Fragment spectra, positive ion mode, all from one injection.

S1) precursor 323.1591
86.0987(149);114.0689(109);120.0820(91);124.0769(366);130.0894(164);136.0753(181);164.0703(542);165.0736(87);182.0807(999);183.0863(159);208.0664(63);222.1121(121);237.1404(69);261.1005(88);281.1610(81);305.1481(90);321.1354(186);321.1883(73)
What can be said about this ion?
Composition C16H23N2O5+; not identified further. Observed at 162 s.
Fragment ions: m/z 136.0753 C8H10NO+ | m/z 164.0703 C9H10NO2+ | m/z 182.0807 C9H12NO3+ | m/z 222.1121 C12H16NO3+ | m/z 305.1481 C16H21N2O4+

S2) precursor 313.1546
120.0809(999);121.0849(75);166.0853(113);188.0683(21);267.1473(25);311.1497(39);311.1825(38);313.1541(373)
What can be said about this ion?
Phe-Phe, NC(Cc1ccccc1)C(=O)NC(Cc1ccccc1)C(=O)O or a close isomer (C18H20N2O3, [M+H]+). Likely class: Carboxylic acids and derivatives. Observed at 163 s.
Fragment ions: m/z 120.0809 C8H10N+ | m/z 166.0853 C9H12NO2+ | m/z 313.1541 precursor
Possible structures for C18H20N2O3 [M+H]+ (probability): 91% Phe-Phe, NC(Cc1ccccc1)C(=O)NC(Cc1ccccc1)C(=O)O | 9% something else

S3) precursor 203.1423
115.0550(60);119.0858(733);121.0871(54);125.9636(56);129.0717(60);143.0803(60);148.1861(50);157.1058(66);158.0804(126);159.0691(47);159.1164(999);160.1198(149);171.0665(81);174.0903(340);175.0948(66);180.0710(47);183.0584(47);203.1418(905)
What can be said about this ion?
Composition C14H19O+; not identified further. Observed at 168 s.
Fragment ions: m/z 119.0858 C9H11+ | m/z 159.1164 C12H15+ | m/z 203.1418 precursor

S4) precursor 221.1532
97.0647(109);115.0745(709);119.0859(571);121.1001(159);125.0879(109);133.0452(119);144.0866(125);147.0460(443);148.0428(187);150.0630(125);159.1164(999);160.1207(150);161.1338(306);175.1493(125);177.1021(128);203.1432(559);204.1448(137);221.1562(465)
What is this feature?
Composition C14H21O2+; not identified further. Observed at 168 s.
Fragment ions: m/z 97.0647 C6H9O+ | m/z 115.0745 C6H11O2+ | m/z 119.0859 C9H11+ | m/z 121.1001 C9H13+ | m/z 159.1164 C12H15+ | m/z 203.1432 C14H19O+

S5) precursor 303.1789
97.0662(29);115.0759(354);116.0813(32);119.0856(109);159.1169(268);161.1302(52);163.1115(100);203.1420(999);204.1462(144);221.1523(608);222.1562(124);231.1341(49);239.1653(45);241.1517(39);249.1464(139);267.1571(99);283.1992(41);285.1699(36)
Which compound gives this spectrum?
Likely formula C15H26O6 ([M+H]+, ion C15H27O6+). Likely class: Prenol lipids. Observed at 169 s.
Fragment ions: m/z 115.0759 C6H11O2+ | m/z 119.0856 C9H11+ | m/z 159.1169 C12H15+ | m/z 163.1115 C11H15O+ | m/z 203.1420 C14H19O+ | m/z 221.1523 C14H21O2+ | m/z 249.1464 C15H21O3+ | m/z 267.1571 C15H23O4+

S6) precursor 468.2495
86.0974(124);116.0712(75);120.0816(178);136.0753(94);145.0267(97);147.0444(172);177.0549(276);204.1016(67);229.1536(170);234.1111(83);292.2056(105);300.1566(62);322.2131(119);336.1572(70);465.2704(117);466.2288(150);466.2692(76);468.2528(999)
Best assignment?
Unknown. Observed at 175 s.

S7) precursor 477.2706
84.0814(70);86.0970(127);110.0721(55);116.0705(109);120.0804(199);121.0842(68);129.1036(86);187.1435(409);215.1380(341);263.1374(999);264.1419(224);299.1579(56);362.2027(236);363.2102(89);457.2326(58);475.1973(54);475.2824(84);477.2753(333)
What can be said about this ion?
Likely formula C24H36N4O6 ([M+H]+, ion C24H37N4O6+). Likely class: Polypeptides. Observed at 181 s.
Fragment ions: m/z 84.0814 C5H10N+ | m/z 86.0970 C5H12N+ | m/z 116.0705 C5H10NO2+ | m/z 120.0804 C8H10N+ | m/z 187.1435 C9H19N2O2+ | m/z 215.1380 C10H19N2O3+ | m/z 263.1374 C14H19N2O3+ | m/z 299.1579 C14H23N2O5+ | m/z 477.2753 precursor
Possible structures for C24H36N4O6 [M+H]+ (probability): 11% CCC(C)C(NC(=O)C(N)C(C)O)C(=O)NC(Cc1ccccc1)C(=O)N1CCCC1C(=O)O (in silico) | 6% CC(C)CC(NC(=O)C(N)C(C)O)C(=O)NC(Cc1ccccc1)C(=O)N1CCCC1C(=O)O (in silico) | 83% something else

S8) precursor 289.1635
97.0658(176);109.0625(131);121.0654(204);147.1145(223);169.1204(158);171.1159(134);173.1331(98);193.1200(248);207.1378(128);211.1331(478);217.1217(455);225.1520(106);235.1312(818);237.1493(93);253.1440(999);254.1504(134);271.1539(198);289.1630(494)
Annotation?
Likely formula C14H24O6 ([M+H]+, ion C14H25O6+). Observed at 187 s.
Fragment ions: m/z 121.0654 C8H9O+ | m/z 171.1159 C13H15+ | m/z 173.1331 C13H17+ | m/z 207.1378 C13H19O2+ | m/z 211.1331 C12H19O3+ | m/z 217.1217 C14H17O2+ | m/z 235.1312 C14H19O3+ | m/z 253.1440 C14H21O4+ | m/z 254.1504 C14H22O4+• | m/z 271.1539 C14H23O5+ | m/z 289.1630 precursor

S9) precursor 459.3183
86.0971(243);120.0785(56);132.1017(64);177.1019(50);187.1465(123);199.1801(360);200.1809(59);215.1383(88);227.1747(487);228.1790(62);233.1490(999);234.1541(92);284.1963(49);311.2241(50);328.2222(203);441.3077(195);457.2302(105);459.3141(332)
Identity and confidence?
Likely formula C22H42N4O6 ([M+H]+, ion C22H43N4O6+). Likely class: Polypeptides. Observed at 193 s.
Fragment ions: m/z 86.0971 C5H12N+ | m/z 132.1017 C6H14NO2+ | m/z 177.1019 C10H13N2O+ | m/z 199.1801 C11H23N2O+ | m/z 215.1383 C10H19N2O3+ | m/z 227.1747 C12H23N2O2+ | m/z 233.1490 C10H21N2O4+ | m/z 284.1963 C14H26N3O3+ | m/z 328.2222 C16H30N3O4+ | m/z 441.3077 C22H41N4O5+ | m/z 459.3141 precursor

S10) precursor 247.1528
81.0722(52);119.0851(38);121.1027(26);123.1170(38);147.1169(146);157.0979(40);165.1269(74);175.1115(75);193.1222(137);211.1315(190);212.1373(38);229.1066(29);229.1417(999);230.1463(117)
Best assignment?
Likely formula C12H22O5 ([M+H]+, ion C12H23O5+). Observed at 196 s.
Fragment ions: m/z 147.1169 C11H15+ | m/z 165.1269 C11H17O+ | m/z 175.1115 C12H15O+ | m/z 193.1222 C12H17O2+ | m/z 211.1315 C12H19O3+ | m/z 229.1417 C12H21O4+
Possible structures for C12H22O5 [M+H]+ (probability): 30% 3-hydroxydodecanedioic acid, O=C(O)CCCCCCCCC(O)CC(=O)O | 5% 6-hydroxydodecanedioic acid, O=C(O)CCCCCC(O)CCCCC(=O)O | 5% 5-hydroxydodecanedioic acid, O=C(O)CCCCCCC(O)CCCC(=O)O | 5% 4-hydroxydodecanedioic acid, O=C(O)CCCCCCCC(O)CCC(=O)O (in silico) | 55% something else

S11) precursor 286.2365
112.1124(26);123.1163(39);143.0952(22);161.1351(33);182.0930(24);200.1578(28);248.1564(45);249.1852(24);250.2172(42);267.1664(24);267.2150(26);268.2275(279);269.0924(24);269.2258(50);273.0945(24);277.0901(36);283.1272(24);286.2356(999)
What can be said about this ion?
Composition C16H32NO3+; not identified further. Observed at 204 s.
Fragment ions: m/z 112.1124 C7H14N+ | m/z 123.1163 C9H15+ | m/z 250.2172 C16H28NO+ | m/z 268.2275 C16H30NO2+ | m/z 286.2356 precursor

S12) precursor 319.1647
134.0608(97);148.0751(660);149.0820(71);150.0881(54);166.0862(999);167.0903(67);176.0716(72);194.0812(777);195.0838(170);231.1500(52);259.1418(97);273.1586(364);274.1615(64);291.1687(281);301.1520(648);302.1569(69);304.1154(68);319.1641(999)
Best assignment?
Likely formula C17H22N2O4 ([M+H]+, ion C17H23N2O4+). Observed at 209 s.
Fragment ions: m/z 148.0751 C9H10NO+ | m/z 166.0862 C9H12NO2+ | m/z 194.0812 C10H12NO3+ | m/z 231.1500 C14H19N2O+ | m/z 273.1586 C16H21N2O2+ | m/z 291.1687 C16H23N2O3+ | m/z 319.1641 precursor

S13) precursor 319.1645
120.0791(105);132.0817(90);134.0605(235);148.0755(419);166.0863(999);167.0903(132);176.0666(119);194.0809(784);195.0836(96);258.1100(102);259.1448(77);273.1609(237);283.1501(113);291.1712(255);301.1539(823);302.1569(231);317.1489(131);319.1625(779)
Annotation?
Likely formula C17H22N2O4 ([M+H]+, ion C17H23N2O4+). Observed at 211 s.
Fragment ions: m/z 134.0605 C8H8NO+ | m/z 148.0755 C9H10NO+ | m/z 166.0863 C9H12NO2+ | m/z 194.0809 C10H12NO3+ | m/z 259.1448 C15H19N2O2+ | m/z 291.1712 C16H23N2O3+ | m/z 301.1539 C17H21N2O3+ | m/z 319.1625 precursor

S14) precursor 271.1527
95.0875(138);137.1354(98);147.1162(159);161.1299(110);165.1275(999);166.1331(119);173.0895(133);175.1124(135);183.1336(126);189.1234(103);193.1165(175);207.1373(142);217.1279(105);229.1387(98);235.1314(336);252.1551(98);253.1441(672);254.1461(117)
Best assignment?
Composition C14H23O5+; not identified further. Observed at 226 s.
Fragment ions: m/z 147.1162 C11H15+ | m/z 165.1275 C11H17O+ | m/z 207.1373 C13H19O2+ | m/z 235.1314 C14H19O3+ | m/z 253.1441 C14H21O4+

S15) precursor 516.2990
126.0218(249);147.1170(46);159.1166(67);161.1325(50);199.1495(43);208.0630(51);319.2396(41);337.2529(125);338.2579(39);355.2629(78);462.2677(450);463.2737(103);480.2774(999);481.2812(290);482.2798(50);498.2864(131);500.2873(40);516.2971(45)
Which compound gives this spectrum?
Tentative: taurohyocholic acid (C26H45NO7S, [M+H]+), CC(CCC(=O)NCCS(=O)(=O)O)C1CCC2C3C(O)C(O)C4CC(O)CCC4(C)C3CCC12C, or a close isomer. Compound class: Lipids and lipid-like molecules > Steroids and steroid derivatives. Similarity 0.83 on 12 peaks. Observed at 227 s.
Fragment ions: m/z 126.0218 C2H8NO3S+ | m/z 319.2396 C24H31+ | m/z 337.2529 C24H33O+ | m/z 355.2629 C24H35O2+ | m/z 462.2677 C26H40NO4S+ | m/z 480.2774 C26H42NO5S+ | m/z 498.2864 C26H44NO6S+ | m/z 516.2971 precursor

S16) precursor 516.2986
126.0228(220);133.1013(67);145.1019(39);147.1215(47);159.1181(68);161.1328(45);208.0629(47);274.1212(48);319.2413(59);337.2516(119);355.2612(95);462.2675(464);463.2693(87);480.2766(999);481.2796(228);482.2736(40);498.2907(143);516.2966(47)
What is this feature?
[M+H]+ of C26H45NO7S. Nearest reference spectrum taurohyocholic acid, CC(CCC(=O)NCCS(=O)(=O)O)C1CCC2C3C(O)C(O)C4CC(O)CCC4(C)C3CCC12C; the fit is partial, so an isomer is as likely. (Lipids and lipid-like molecules > Steroids and steroid derivatives). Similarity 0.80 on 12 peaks. Observed at 228 s.
Fragment ions: m/z 319.2413 C24H31+ | m/z 337.2516 C24H33O+ | m/z 355.2612 C24H35O2+ | m/z 462.2675 C26H40NO4S+ | m/z 480.2766 C26H42NO5S+ | m/z 516.2966 precursor

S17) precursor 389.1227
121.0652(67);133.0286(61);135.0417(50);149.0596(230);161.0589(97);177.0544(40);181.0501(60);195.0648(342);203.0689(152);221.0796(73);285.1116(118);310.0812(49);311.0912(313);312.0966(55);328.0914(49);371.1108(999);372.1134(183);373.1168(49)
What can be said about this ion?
Likely formula C20H20O8 ([M+H]+, ion C20H21O8+). Observed at 230 s.
Fragment ions: m/z 121.0652 C8H9O+ | m/z 133.0286 C8H5O2+ | m/z 149.0596 C9H9O2+ | m/z 161.0589 C10H9O2+ | m/z 181.0501 C9H9O4+ | m/z 195.0648 C10H11O4+ | m/z 203.0689 C12H11O3+ | m/z 221.0796 C12H13O4+ | m/z 285.1116 C17H17O4+ | m/z 311.0912 C18H15O5+ | m/z 371.1108 C20H19O7+

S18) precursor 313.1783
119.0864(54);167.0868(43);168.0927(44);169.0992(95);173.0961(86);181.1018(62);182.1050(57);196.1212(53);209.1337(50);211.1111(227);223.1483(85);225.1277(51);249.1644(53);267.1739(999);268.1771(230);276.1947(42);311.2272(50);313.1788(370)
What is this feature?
Composition C20H25O3+; not identified further. Observed at 235 s.
Fragment ions: m/z 173.0961 C12H13O+ | m/z 181.1018 C14H13+ | m/z 211.1111 C15H15O+ | m/z 223.1483 C17H19+ | m/z 225.1277 C16H17O+ | m/z 249.1644 C19H21+ | m/z 267.1739 C19H23O+ | m/z 313.1788 precursor

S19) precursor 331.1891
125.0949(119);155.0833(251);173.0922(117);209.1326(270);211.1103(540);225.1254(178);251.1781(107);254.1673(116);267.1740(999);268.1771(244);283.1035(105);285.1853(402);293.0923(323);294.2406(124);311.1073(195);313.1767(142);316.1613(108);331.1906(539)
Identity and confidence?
Composition C20H27O4+; not identified further. Observed at 236 s.
Fragment ions: m/z 125.0949 C8H13O+ | m/z 209.1326 C16H17+ | m/z 211.1103 C15H15O+ | m/z 251.1781 C19H23+ | m/z 254.1673 C18H22O+• | m/z 267.1740 C19H23O+ | m/z 285.1853 C19H25O2+ | m/z 331.1906 precursor

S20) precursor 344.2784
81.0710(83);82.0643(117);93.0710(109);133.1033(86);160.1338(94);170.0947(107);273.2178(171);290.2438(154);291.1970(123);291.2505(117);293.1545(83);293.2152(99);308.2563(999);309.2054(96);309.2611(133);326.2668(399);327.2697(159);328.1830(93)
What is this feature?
Composition C19H38NO4+; not identified further. Observed at 241 s.
Fragment ions: m/z 82.0643 C5H8N+ | m/z 291.2505 C16H35O4+ | m/z 308.2563 C19H34NO2+ | m/z 326.2668 C19H36NO3+

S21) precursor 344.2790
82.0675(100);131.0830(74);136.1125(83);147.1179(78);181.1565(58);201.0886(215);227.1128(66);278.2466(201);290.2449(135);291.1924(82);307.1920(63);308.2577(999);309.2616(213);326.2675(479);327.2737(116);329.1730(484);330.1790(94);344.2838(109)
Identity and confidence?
Composition C19H38NO4+; not identified further. Observed at 245 s.
Fragment ions: m/z 136.1125 C9H14N+ | m/z 278.2466 C18H32NO+ | m/z 308.2577 C19H34NO2+ | m/z 326.2675 C19H36NO3+

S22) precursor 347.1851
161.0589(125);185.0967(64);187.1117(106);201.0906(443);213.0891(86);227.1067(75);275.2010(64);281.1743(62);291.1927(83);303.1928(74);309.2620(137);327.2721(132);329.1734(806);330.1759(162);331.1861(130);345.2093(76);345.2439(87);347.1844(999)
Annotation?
Composition C20H27O5+; not identified further. Observed at 249 s.
Fragment ions: m/z 161.0589 C10H9O2+ | m/z 185.0967 C13H13O+ | m/z 187.1117 C13H15O+ | m/z 201.0906 C13H13O2+ | m/z 227.1067 C15H15O2+ | m/z 275.2010 C18H27O2+ | m/z 281.1743 C16H25O4+ | m/z 329.1734 C20H25O4+ | m/z 347.1844 precursor

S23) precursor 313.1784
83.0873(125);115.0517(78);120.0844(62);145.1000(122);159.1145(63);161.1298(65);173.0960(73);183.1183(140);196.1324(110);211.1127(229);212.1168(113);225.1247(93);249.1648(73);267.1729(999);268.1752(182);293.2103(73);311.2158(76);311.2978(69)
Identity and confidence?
Composition C20H25O3+; not identified further. Observed at 249 s.
Fragment ions: m/z 145.1000 C11H13+ | m/z 173.0960 C12H13O+ | m/z 267.1729 C19H23O+

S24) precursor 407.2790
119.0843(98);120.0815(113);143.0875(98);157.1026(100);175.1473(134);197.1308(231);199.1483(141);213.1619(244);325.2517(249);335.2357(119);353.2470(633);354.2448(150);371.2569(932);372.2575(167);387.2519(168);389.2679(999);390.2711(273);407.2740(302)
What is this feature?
Level 4: C24H39O5+. Observed at 267 s.
Fragment ions: m/z 119.0843 C9H11+ | m/z 175.1473 C13H19+ | m/z 197.1308 C15H17+ | m/z 199.1483 C15H19+ | m/z 325.2517 C23H33O+ | m/z 335.2357 C24H31O+ | m/z 353.2470 C24H33O2+ | m/z 371.2569 C24H35O3+ | m/z 389.2679 C24H37O4+ | m/z 407.2740 precursor

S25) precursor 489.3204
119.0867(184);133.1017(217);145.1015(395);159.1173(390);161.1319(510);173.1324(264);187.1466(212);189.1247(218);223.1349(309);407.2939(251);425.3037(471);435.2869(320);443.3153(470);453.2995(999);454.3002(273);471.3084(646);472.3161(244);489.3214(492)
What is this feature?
Composition C29H45O6+; not identified further. Observed at 269 s.
Fragment ions: m/z 133.1017 C10H13+ | m/z 145.1015 C11H13+ | m/z 159.1173 C12H15+ | m/z 161.1319 C12H17+ | m/z 173.1324 C13H17+ | m/z 187.1466 C14H19+ | m/z 407.2939 C28H39O2+ | m/z 425.3037 C28H41O3+ | m/z 435.2869 C29H39O3+ | m/z 443.3153 C28H43O4+ | m/z 453.2995 C29H41O4+ | m/z 471.3084 C29H43O5+ | m/z 472.3161 C29H44O5+• | m/z 489.3214 precursor
Possible structures for C29H44O6 [M+H]+ (probability): 12% CC1(C)CCC2(C(=O)O)CCC3=C(CCC4C3(C)CCC3C4(C)CC(O)C(O)C3(C)C(=O)O)C2C1 | 88% something else

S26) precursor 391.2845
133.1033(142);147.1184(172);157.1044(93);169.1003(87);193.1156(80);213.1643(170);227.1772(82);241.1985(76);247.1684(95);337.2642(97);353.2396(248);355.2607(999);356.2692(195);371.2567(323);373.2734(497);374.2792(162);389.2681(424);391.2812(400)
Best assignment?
Composition C24H39O4+; not identified further. Likely class: Steroids and steroid derivatives. Observed at 278 s.
Fragment ions: m/z 169.1003 C13H13+ | m/z 213.1643 C16H21+ | m/z 247.1684 C16H23O2+ | m/z 355.2607 C24H35O2+ | m/z 356.2692 C24H36O2+• | m/z 373.2734 C24H37O3+ | m/z 391.2812 precursor

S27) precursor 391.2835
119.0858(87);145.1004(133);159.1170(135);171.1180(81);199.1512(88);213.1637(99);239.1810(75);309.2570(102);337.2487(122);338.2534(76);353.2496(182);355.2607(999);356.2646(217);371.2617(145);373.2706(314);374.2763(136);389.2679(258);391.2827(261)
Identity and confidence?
Composition C24H39O4+; not identified further. Likely class: Steroids and steroid derivatives. Observed at 280 s.
Fragment ions: m/z 119.0858 C9H11+ | m/z 145.1004 C11H13+ | m/z 159.1170 C12H15+ | m/z 213.1637 C16H21+ | m/z 309.2570 C23H33+ | m/z 355.2607 C24H35O2+ | m/z 373.2706 C24H37O3+ | m/z 391.2827 precursor

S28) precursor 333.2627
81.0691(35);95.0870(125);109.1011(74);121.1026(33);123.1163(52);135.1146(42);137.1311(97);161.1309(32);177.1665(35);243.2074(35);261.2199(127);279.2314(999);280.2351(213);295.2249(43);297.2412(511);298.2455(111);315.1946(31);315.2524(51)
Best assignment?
Likely formula C18H36O5 ([M+H]+, ion C18H37O5+). Likely class: Fatty Acyls. Observed at 282 s.
Fragment ions: m/z 109.1011 C8H13+ | m/z 123.1163 C9H15+ | m/z 261.2199 C18H29O+ | m/z 279.2314 C18H31O2+ | m/z 297.2412 C18H33O3+ | m/z 315.2524 C18H35O4+

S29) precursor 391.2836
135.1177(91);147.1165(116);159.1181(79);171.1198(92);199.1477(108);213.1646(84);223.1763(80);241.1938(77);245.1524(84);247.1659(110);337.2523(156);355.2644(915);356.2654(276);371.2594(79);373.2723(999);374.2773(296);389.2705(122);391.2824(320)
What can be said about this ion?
Composition C24H39O4+; not identified further. Likely class: Steroids and steroid derivatives. Observed at 285 s.
Fragment ions: m/z 147.1165 C11H15+ | m/z 199.1477 C15H19+ | m/z 213.1646 C16H21+ | m/z 241.1938 C18H25+ | m/z 245.1524 C16H21O2+ | m/z 337.2523 C24H33O+ | m/z 355.2644 C24H35O2+ | m/z 373.2723 C24H37O3+ | m/z 391.2824 precursor

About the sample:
Organism or sample type: Mus musculus
Acquired on: maXis
Preparation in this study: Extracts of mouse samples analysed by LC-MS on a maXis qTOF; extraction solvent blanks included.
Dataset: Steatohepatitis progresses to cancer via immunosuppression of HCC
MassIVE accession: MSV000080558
